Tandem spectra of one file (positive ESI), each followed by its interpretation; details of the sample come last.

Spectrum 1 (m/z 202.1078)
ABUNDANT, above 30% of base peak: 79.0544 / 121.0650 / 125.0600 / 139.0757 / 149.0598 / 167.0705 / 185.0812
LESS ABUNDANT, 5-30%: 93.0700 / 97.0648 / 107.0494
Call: Ion formula C9H16NO4+; adduct and structure open. Estimated probability 0.99. Retention 1.2 min.
Peak formulas, by exact mass: 185.0812 = C9H13O4+; 167.0705 = C9H11O3+; 149.0598 = C9H9O2+; 139.0757 = C8H11O2+; 125.0600 = C7H9O2+; 121.0650 = C8H9O+; 107.0494 = C7H7O+; 97.0648 = C6H9O+; 93.0700 = C7H9+; 79.0544 = C6H7+

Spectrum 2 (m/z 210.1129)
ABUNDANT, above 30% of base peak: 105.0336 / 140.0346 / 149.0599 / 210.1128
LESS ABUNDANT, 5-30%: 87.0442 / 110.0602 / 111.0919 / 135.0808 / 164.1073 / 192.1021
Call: Ion formula C11H16NO3+; adduct and structure open. Estimated probability 0.99. Retention 1.3 min.
Peak formulas, by exact mass: 210.1128 = C11H16NO3+ precursor; 192.1021 = C11H14NO2+; 164.1073 = C10H14NO+; 149.0599 = C9H9O2+; 140.0346 = C6H6NO3+; 135.0808 = C9H11O+; 110.0602 = C6H8NO+; 105.0336 = C7H5O+; 87.0442 = C4H7O2+

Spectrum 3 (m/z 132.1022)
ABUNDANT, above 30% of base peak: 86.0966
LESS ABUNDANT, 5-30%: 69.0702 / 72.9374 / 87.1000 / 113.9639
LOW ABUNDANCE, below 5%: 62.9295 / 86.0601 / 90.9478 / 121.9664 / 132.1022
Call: C6H14NO2+; most likely C6H13NO2 as [M+H]+. No structure assigned. Estimated probability 0.97. Retention 1.5 min.
Ranked candidates for C6H13NO2 [M+H]+: Leucine, CC(C)CC(N)C(=O)O 0.14; Isoleucine, CCC(C)C(N)C(=O)O 0.12; Norleucine, CCCCC(N)C(=O)O 0.05; none of these 0.69
Peak formulas, by exact mass: 132.1022 = C6H14NO2+ precursor; 86.0966 = C5H12N+; 69.0702 = C5H9+

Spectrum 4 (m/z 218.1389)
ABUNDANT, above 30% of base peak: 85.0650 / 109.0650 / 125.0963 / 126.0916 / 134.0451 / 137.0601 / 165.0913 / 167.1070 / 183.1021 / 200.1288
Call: Ion formula C10H20NO4+; adduct and structure open. Estimated probability 0.99. Retention 1.5 min.
Peak formulas, by exact mass: 200.1288 = C10H18NO3+; 183.1021 = C10H15O3+; 165.0913 = C10H13O2+; 137.0601 = C8H9O2+; 125.0963 = C8H13O+; 109.0650 = C7H9O+; 85.0650 = C5H9O+

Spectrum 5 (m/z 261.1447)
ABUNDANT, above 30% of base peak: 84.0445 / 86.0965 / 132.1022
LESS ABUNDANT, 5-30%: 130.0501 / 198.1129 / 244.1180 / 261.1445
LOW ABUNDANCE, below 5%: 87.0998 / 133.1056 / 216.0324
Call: Neutral formula C11H20N2O5 ([M+H]+); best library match gamma-Glutamylleucine, SMILES C(C)(C)CC(N=C(O)CCC(N)C(=O)O)C(=O)O. Isomers are not excluded. Class: Organic acids and derivatives > Carboxylic acids and derivatives. Retention 1.3 min.
Peak formulas, by exact mass: 261.1445 = C11H21N2O5+ precursor; 244.1180 = C11H18NO5+; 198.1129 = C10H16NO3+; 132.1022 = C6H14NO2+; 130.0501 = C5H8NO3+; 86.0965 = C5H12N+; 84.0445 = C4H6NO+

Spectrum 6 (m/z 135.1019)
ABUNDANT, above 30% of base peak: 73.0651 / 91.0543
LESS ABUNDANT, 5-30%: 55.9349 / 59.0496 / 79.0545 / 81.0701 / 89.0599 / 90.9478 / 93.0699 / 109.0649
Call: C6H15O3+; most likely C6H14O3 as [M+H]+. No structure assigned. Class: Organooxygen compounds. Estimated probability 0.95. Retention 1.4 min.
Ranked candidates for C6H14O3 [M+H]+: 2-(2-Ethoxyethoxy)ethanol, CCOCCOCCO 0.62; none of these 0.38
Peak formulas, by exact mass: 89.0599 = C4H9O2+; 81.0701 = C6H9+; 73.0651 = C4H9O+; 59.0496 = C3H7O+

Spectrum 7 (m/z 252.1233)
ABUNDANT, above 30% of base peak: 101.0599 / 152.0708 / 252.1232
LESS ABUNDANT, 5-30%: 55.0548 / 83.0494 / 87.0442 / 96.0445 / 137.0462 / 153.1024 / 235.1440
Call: Ion formula C13H18NO4+; adduct and structure open. Estimated probability 1.00. Retention 0.7 min.
Peak formulas, by exact mass: 252.1232 = C13H18NO4+ precursor; 152.0708 = C8H10NO2+; 101.0599 = C5H9O2+; 96.0445 = C5H6NO+; 87.0442 = C4H7O2+; 83.0494 = C5H7O+; 55.0548 = C4H7+

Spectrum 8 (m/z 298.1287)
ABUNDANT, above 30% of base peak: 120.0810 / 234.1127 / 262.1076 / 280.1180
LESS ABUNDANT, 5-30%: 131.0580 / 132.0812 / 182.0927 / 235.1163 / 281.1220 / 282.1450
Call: C14H20NO6+; most likely C14H19NO6 as [M+H]+. No structure assigned. Class: Carboxylic acids and derivatives. Estimated probability 0.93. Retention 0.7 min.
Ranked candidates for C14H19NO6 [M+H]+: O=C(O)C(Cc1ccccc1)NCC1(O)OCC(O)C1O 0.24; O=C(O)C(Cc1ccccc1)NCC(=O)C(O)C(O)CO 0.19; none of these 0.57
Peak formulas, by exact mass: 280.1180 = C14H18NO5+; 262.1076 = C14H16NO4+; 234.1127 = C13H16NO3+; 132.0812 = C9H10N+; 120.0810 = C8H10N+

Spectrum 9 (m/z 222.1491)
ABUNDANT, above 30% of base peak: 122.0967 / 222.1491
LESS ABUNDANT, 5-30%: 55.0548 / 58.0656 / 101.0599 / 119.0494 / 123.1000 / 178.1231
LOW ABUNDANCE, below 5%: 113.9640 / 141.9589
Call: Ion formula C13H20NO2+; adduct and structure open. Estimated probability 0.93. Retention 1.5 min.
Peak formulas, by exact mass: 222.1491 = C13H20NO2+ precursor; 178.1231 = C11H16NO+; 122.0967 = C8H12N+; 119.0494 = C8H7O+; 101.0599 = C5H9O2+; 58.0656 = C3H8N+; 55.0548 = C4H7+

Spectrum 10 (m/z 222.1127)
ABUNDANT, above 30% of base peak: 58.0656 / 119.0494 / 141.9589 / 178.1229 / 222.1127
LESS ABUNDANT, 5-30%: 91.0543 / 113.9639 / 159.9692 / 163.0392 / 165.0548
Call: Ion formula C12H16NO3+; adduct and structure open. Estimated probability 1.00. Retention 0.9 min.
Peak formulas, by exact mass: 222.1127 = C12H16NO3+ precursor; 178.1229 = C11H16NO+; 165.0548 = C9H9O3+; 163.0392 = C9H7O3+; 119.0494 = C8H7O+; 91.0543 = C7H7+; 58.0656 = C3H8N+

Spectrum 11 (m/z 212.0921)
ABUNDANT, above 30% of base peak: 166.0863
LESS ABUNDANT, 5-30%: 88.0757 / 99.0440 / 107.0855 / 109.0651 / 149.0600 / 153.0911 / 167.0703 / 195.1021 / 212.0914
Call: C10H14NO4+; most likely C10H13NO4 as [M+H]+. No structure assigned. Estimated probability 0.98. Retention 1.2 min.
Ranked candidates for C10H13NO4 [M+H]+: methyldopa, CC(N)(Cc1ccc(O)c(O)c1)C(=O)O 0.07; 2-amino-3-(2,4-dihydroxy-6-methylphenyl)propanoic acid, Cc1cc(O)cc(O)c1CC(N)C(=O)O 0.04; none of these 0.89
Peak formulas, by exact mass: 212.0914 = C10H14NO4+ precursor; 167.0703 = C9H11O3+; 166.0863 = C9H12NO2+; 153.0911 = C9H13O2+; 149.0600 = C9H9O2+; 109.0651 = C7H9O+; 107.0855 = C8H11+; 99.0440 = C5H7O2+; 88.0757 = C4H10NO+

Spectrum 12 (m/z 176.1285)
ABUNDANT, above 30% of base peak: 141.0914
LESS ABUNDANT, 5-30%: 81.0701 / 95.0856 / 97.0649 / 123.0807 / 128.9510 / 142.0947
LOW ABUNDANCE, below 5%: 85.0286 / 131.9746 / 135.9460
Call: C8H18NO3+; most likely C8H14O3 as [M+NH4]+. No structure assigned. Estimated probability 0.94. Retention 1.6 min.
Ranked candidates for C8H14O3 [M+NH4]+: 5-ethyl-5-[(1R)-1-hydroxyethyl]oxolan-2-one, CCC1(C(C)O)CCC(=O)O1 0.05; 4-ethyl-5-oxohexanoic acid, CCC(CCC(=O)O)C(C)=O 0.05; 6-(1-hydroxyethyl)-5-methyloxan-2-one, CC(O)C1OC(=O)CCC1C 0.04; none of these 0.86
Peak formulas, by exact mass: 141.0914 = C8H13O2+; 123.0807 = C8H11O+; 97.0649 = C6H9O+; 95.0856 = C7H11+; 85.0286 = C4H5O2+; 81.0701 = C6H9+

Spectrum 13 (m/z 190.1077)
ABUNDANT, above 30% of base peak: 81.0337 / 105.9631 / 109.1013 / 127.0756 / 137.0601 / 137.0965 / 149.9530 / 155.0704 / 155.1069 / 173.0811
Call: C8H16NO4+; most likely C8H12O4 as [M+NH4]+. No structure assigned. Estimated probability 0.93. Retention 1.3 min.
Peak formulas, by exact mass: 173.0811 = C8H13O4+; 155.0704 = C8H11O3+; 137.0601 = C8H9O2+; 127.0756 = C7H11O2+; 81.0337 = C5H5O+

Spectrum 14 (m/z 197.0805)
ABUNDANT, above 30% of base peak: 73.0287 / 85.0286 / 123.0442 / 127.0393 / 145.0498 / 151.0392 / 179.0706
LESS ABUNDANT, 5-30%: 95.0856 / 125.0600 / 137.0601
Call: The ion is best explained as C10H13O4+. Retention 1.3 min.
Peak formulas, by exact mass: 179.0706 = C10H11O3+; 151.0392 = C8H7O3+; 145.0498 = C6H9O4+; 137.0601 = C8H9O2+; 127.0393 = C6H7O3+; 125.0600 = C7H9O2+; 123.0442 = C7H7O2+; 95.0856 = C7H11+; 85.0286 = C4H5O2+; 73.0287 = C3H5O2+

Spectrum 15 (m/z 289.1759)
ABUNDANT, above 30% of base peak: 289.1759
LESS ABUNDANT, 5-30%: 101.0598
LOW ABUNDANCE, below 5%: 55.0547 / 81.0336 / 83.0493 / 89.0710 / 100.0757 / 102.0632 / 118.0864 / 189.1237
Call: Ion formula C13H25N2O5+; adduct and structure open. Estimated probability 1.00. Retention 0.9 min.
Peak formulas, by exact mass: 289.1759 = C13H25N2O5+ precursor; 189.1237 = C8H17N2O3+; 118.0864 = C5H12NO2+; 101.0598 = C5H9O2+; 100.0757 = C5H10NO+; 83.0493 = C5H7O+; 81.0336 = C5H5O+; 55.0547 = C4H7+

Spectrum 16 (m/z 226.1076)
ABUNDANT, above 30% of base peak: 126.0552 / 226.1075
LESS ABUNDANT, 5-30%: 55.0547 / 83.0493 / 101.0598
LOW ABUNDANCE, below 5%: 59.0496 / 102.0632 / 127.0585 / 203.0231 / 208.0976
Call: Best ion formula, uncertain: C11H16NO4+. Estimated probability 0.63. Retention 0.9 min.
Ranked candidates for C11H15NO4 [M+H]+: 5-(3-hydroxy-2-methyl-4-oxo-1-pyridinyl)pentanoic acid, Cc1c(O)c(=O)ccn1CCCCC(=O)O 0.35; none of these 0.65
Peak formulas, by exact mass: 226.1075 = C11H16NO4+ precursor; 126.0552 = C6H8NO2+; 101.0598 = C5H9O2+; 83.0493 = C5H7O+; 59.0496 = C3H7O+; 55.0547 = C4H7+

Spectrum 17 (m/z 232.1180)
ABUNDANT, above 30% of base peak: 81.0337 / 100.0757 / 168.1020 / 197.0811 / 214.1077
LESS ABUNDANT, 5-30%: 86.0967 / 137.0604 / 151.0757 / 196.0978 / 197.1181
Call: Ion formula C10H18NO5+; adduct and structure open. Estimated probability 0.99. Retention 1.4 min.
Peak formulas, by exact mass: 214.1077 = C10H16NO4+; 197.0811 = C10H13O4+; 196.0978 = C10H14NO3+; 168.1020 = C9H14NO2+; 151.0757 = C9H11O2+; 137.0604 = C8H9O2+; 100.0757 = C5H10NO+; 86.0967 = C5H12N+; 81.0337 = C5H5O+

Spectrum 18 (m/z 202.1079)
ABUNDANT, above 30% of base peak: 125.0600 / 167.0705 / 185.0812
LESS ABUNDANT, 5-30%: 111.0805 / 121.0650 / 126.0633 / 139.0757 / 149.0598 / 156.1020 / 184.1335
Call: Ion formula C9H16NO4+; adduct and structure open. Estimated probability 1.00. Retention 1.1 min.
Peak formulas, by exact mass: 185.0812 = C9H13O4+; 167.0705 = C9H11O3+; 156.1020 = C8H14NO2+; 149.0598 = C9H9O2+; 139.0757 = C8H11O2+; 125.0600 = C7H9O2+; 121.0650 = C8H9O+; 111.0805 = C7H11O+

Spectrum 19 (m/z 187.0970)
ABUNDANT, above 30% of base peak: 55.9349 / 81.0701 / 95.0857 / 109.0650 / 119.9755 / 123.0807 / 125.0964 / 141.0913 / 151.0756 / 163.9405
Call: Ion formula C9H15O4+; adduct and structure open. Estimated probability 0.97. Retention 1.6 min.
Peak formulas, by exact mass: 151.0756 = C9H11O2+; 141.0913 = C8H13O2+; 125.0964 = C8H13O+; 123.0807 = C8H11O+; 109.0650 = C7H9O+; 95.0857 = C7H11+; 81.0701 = C6H9+

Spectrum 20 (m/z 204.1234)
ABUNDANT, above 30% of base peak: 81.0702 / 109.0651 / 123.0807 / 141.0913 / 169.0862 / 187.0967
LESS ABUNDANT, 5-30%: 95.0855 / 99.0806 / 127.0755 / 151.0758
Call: Ion formula C9H18NO4+; adduct and structure open. Estimated probability 1.00. Retention 1.6 min.
Peak formulas, by exact mass: 187.0967 = C9H15O4+; 169.0862 = C9H13O3+; 151.0758 = C9H11O2+; 141.0913 = C8H13O2+; 127.0755 = C7H11O2+; 123.0807 = C8H11O+; 109.0651 = C7H9O+; 99.0806 = C6H11O+; 95.0855 = C7H11+; 81.0702 = C6H9+

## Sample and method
Species: Homo sapiens
Acquired on: Q Exactive
Study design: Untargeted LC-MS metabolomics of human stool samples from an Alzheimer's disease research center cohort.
Material: stool
Project: U19 Stanford ADRC Samples
Keywords: metabolomics, stool samples
Repository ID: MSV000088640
